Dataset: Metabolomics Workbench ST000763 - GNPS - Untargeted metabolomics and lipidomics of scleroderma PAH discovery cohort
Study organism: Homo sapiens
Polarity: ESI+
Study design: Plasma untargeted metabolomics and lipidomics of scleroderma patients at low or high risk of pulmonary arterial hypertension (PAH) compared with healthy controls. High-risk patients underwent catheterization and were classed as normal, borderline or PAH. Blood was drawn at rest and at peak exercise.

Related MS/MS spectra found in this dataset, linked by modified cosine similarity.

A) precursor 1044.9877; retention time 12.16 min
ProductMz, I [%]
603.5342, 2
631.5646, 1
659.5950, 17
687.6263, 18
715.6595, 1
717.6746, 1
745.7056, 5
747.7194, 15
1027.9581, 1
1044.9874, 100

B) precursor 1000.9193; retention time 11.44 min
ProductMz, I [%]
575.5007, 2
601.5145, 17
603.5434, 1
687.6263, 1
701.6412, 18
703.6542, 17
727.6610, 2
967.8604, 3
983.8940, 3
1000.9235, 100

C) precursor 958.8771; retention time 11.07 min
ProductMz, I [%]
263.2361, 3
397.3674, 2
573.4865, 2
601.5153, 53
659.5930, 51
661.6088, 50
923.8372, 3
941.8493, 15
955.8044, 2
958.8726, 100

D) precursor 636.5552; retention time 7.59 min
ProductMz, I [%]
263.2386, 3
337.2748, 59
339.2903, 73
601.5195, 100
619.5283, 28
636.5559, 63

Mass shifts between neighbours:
D to C: +322.3219, +C22H42O
C to B: +42.0422, +C3H6
C to A: +86.1106, +C6H14

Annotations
C: Peaks explained: 941.8493 C61H113O6+, 263.2361 C18H31O+. Lipid: TG 58:3 (C61H112O6, [M+NH4]+).
D: Lipid: DG 18:1_18:2 (C39H70O5, [M+NH4]+).
B: Level 3: TG 61:3 | C64H118O6 | [M+NH4]+. Sum composition; the individual chains are not resolved.
A: Fragment formulas: 747.7194 C49H95O4+, 687.6263 C45H83O4+, 659.5950 C43H79O4+. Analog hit: TG 58:2 | [M+NH4]+ | delta +84.0939 | +C6H12. That gives C67H126O6 ([M+NH4]+). Likely change: C6H12 more (longer chain). Treat the relationship as a lead only.
